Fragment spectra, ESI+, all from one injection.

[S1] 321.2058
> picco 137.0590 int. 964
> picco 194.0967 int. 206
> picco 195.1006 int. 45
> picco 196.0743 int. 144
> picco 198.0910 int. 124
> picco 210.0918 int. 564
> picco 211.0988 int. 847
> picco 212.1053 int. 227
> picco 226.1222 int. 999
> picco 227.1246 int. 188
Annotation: Unknown. Retention time: 468 s.

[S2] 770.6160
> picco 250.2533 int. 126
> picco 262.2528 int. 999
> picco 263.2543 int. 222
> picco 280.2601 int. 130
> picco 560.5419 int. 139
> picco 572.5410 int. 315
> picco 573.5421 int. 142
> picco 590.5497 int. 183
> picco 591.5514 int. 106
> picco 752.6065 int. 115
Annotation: Lipid HexCer 38:2;O3 (C44H83NO9, [M+H]+); chains and positions are not fixed. Confidence 0.99. Retention time: 663 s.
Assigned peaks: 250.2533 C17H32N+; 262.2528 C18H32N+; 572.5410 C38H70NO2+; 590.5497 C38H72NO3+; 591.5514 C42H71O+

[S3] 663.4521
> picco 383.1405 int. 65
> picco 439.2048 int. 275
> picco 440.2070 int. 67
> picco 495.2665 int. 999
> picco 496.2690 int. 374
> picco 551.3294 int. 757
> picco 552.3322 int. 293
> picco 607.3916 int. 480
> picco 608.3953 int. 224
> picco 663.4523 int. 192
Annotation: Putatively Tris(2,4-di-tert-butylphenyl)phosphate (C42H63O4P, [M+H]+): CC(C)(C)c1ccc(OP(=O)(Oc2ccc(C(C)(C)C)cc2C(C)(C)C)Oc2ccc(C(C)(C)C)cc2C(C)(C)C)c(C(C)(C)C)c1. Class: Organic acids and derivatives > Organic phosphoric acids and derivatives. Retention time: 708 s.
Assigned peaks: 383.1405 C22H24O4P+; 495.2665 C30H40O4P+; 551.3294 C34H48O4P+; 607.3916 C38H56O4P+ (loss of C4H8); 663.4523 precursor

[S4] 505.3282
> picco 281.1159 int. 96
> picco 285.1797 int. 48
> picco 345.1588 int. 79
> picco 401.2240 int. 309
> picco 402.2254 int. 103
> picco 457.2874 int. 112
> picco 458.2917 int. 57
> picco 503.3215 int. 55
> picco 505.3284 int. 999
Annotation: No confident match or formula. Retention time: 558 s.

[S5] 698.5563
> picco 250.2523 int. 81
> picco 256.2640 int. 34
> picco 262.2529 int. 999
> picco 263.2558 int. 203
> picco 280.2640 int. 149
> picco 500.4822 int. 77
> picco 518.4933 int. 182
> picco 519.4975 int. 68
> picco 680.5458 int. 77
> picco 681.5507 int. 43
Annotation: Ion C40H76NO8+, likely [M+H]+ of C40H75NO8; structure open. Likely class: Sphingolipids. Confidence 0.99. Retention time: 606 s.
Assigned peaks: 250.2523 C17H32N+; 262.2529 C18H32N+; 280.2640 C18H34NO+; 500.4822 C34H62NO+; 518.4933 C34H64NO2+; 680.5458 C40H74NO7+ (loss of H2O)

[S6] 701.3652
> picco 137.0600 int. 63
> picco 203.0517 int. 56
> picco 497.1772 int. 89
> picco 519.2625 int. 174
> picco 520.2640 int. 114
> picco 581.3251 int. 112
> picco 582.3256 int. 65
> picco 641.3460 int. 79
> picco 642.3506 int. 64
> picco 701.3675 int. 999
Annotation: No confident match or formula. Retention time: 500 s.

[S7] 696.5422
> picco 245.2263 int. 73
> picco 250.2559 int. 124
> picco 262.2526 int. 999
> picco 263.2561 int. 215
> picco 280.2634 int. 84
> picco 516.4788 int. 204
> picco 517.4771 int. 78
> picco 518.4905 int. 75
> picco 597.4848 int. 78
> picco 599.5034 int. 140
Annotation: Ion C40H74NO8+, likely [M+H]+ of C40H73NO8; structure open. Likely class: Sphingolipids. Confidence 0.97. Retention time: 597 s.
Assigned peaks: 245.2263 C18H29+; 262.2526 C18H32N+; 280.2634 C18H34NO+; 517.4771 C38H61+; 518.4905 C34H64NO2+; 597.4848 C39H65O4+ (loss of CH9NO4); 599.5034 C39H67O4+ (loss of CH7NO4)

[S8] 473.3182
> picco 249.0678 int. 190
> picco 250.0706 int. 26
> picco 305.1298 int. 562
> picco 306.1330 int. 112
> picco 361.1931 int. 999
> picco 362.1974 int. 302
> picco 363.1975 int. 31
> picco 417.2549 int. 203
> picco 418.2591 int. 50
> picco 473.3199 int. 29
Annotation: Ion C29H46O3P+, likely [M+H]+ of C29H45O3P; structure open. Likely class: Benzene and substituted derivatives. Confidence 0.94. Retention time: 588 s.
Assigned peaks: 249.0678 C13H14O3P+; 305.1298 C17H22O3P+; 361.1931 C21H30O3P+; 417.2549 C25H38O3P+ (loss of C4H8); 473.3199 precursor
Possible structures for C29H45O3P [M+H]+ (probability): 0.25 CC(C)(C)c1ccc(OP(C)(=O)Oc2ccc(C(C)(C)C)cc2C(C)(C)C)c(C(C)(C)C)c1; 0.14 bis(2,4-ditert-butylphenyl) methyl phosphite, COP(Oc1ccc(C(C)(C)C)cc1C(C)(C)C)Oc1ccc(C(C)(C)C)cc1C(C)(C)C; 0.11 Cc1cc(C(C)(C)C)c(OP(O)Oc2ccc(C(C)(C)C)cc2C(C)(C)C)c(C(C)(C)C)c1; 0.50 other

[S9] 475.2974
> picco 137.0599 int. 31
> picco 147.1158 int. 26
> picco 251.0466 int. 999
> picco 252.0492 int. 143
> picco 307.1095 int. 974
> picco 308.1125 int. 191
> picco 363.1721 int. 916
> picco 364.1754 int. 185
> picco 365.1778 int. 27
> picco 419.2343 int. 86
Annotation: Ion C28H44O4P+, likely [M+H]+ of C28H43O4P; structure open. Likely class: Organic phosphoric acids and derivatives. Confidence 0.90. Retention time: 496 s.
Assigned peaks: 251.0466 C12H12O4P+; 307.1095 C16H20O4P+; 363.1721 C20H28O4P+; 419.2343 C24H36O4P+ (loss of C4H8)
Possible structures for C28H43O4P [M+H]+ (probability): 0.30 bis(2,4-ditert-butylphenyl) hydrogen phosphate, CC(C)(C)c1ccc(OP(=O)(O)Oc2ccc(C(C)(C)C)cc2C(C)(C)C)c(C(C)(C)C)c1; 0.07 bis(2,6-ditert-butylphenyl) hydrogen phosphate, CC(C)(C)c1cccc(C(C)(C)C)c1OP(=O)(O)Oc1c(C(C)(C)C)cccc1C(C)(C)C; 0.04 CC(C)(C)CC(C)(C)c1ccc(OP(=O)(O)Oc2ccc(C(C)(C)CC(C)(C)C)cc2)cc1; 0.03 bis(3,5-ditert-butylphenyl) hydrogen phosphate, CC(C)(C)c1cc(OP(=O)(O)Oc2cc(C(C)(C)C)cc(C(C)(C)C)c2)cc(C(C)(C)C)c1; 0.56 other

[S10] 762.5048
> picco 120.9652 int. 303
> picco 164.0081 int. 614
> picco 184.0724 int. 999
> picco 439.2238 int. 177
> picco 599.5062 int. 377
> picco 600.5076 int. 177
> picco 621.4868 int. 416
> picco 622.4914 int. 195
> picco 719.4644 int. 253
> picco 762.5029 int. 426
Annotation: Composition C41H74NNaO8P+; not identified further. Likely class: Glycerophospholipids. Confidence 0.95. Retention time: 658 s.
Assigned peaks: 164.0081 C2H8NNaO4P+; 439.2238 C23H36O6P+; 762.5029 precursor

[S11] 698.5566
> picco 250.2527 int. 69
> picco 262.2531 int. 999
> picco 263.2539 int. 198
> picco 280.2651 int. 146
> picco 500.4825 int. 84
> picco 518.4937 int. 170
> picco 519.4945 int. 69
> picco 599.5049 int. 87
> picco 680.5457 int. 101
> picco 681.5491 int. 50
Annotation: Ion C40H76NO8+, likely [M+H]+ of C40H75NO8; structure open. Likely class: Sphingolipids. Confidence 0.98. Retention time: 608 s.
Assigned peaks: 250.2527 C17H32N+; 262.2531 C18H32N+; 500.4825 C34H62NO+; 518.4937 C34H64NO2+; 680.5457 C40H74NO7+ (loss of H2O)

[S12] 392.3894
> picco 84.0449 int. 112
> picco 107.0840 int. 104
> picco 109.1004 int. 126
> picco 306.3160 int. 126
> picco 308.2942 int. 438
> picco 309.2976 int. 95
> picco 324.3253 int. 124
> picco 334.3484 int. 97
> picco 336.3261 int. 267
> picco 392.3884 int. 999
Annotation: C26H50NO+ fits the precursor and fragments; [M+H]+ of C26H49NO. Structure not assigned. Retention time: 607 s.
Assigned peaks: 84.0449 C4H6NO+; 109.1004 C8H13+; 306.3160 C21H40N+ (loss of C5H10O); 308.2942 C20H38NO+ (loss of C6H12); 324.3253 C21H42NO+ (loss of C5H8); 336.3261 C22H42NO+ (loss of C4H8); 392.3884 precursor

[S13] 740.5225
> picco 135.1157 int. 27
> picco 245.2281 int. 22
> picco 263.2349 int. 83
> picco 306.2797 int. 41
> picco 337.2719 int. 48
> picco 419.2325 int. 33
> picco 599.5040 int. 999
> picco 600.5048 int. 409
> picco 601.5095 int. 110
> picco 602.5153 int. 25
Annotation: [M+H]+ of PE 36:4, C41H74NO8P (rule-based lipid annotation). Retention time: 653 s.
Assigned peaks: 306.2797 C20H36NO+; 337.2719 C21H37O3+; 599.5040 C39H67O4+

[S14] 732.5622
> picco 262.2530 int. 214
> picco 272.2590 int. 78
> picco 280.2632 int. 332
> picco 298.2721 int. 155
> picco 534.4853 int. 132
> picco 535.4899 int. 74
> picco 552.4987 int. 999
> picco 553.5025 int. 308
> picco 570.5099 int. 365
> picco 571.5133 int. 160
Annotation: Ion C40H78NO10+, likely [M+H]+ of C40H77NO10; structure open. Likely class: Sphingolipids. Confidence 0.99. Retention time: 580 s.
Assigned peaks: 262.2530 C18H32N+; 272.2590 C16H34NO2+; 280.2632 C18H34NO+; 298.2721 C18H36NO2+; 534.4853 C34H64NO3+; 552.4987 C34H66NO4+; 570.5099 C34H68NO5+

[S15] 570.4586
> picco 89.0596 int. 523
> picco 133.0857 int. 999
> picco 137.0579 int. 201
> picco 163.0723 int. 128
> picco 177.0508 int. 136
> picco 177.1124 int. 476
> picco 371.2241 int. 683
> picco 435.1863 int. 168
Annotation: Ion C29H64NO9+, likely [M+NH4]+ of C29H60O9; structure open. Likely class: Organooxygen compounds. Confidence 0.91. Retention time: 488 s.
Assigned peaks: 89.0596 C4H9O2+; 133.0857 C6H13O3+; 177.1124 C8H17O4+
Possible structures for C29H60O9 [M+NH4]+ (probability): 0.26 CCCCCCCCCCCC(C)OCCOCCOCCOCCOCCOCCOCCOCCO; 0.14 CCCCCCCCCCCCCOCCOCCOCCOCCOCCOCCOCCOCCO; 0.04 CCCCCCCCCCC(CC)OCCOCCOCCOCCOCCOCCOCCOCCO (in silico); 0.03 CCCCCCC(CCCCCC)OCCOCCOCCOCCOCCOCCOCCOCCO (in silico); 0.53 other

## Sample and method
Source given for the study: food metagenome
Acquired on: maXis
Study design: Global FoodOmics survey of thousands of food and beverage samples, ethanol-extracted and profiled by untargeted LC-MS/MS. It includes a cider fermentation time series of apple juice and skin sampled over fermentation days across orchards and apple varieties.
Material: beverage
Method: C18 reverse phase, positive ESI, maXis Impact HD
Extract: ethanol-water
Title: GFOP - Food - Plate1-26;28
Accession: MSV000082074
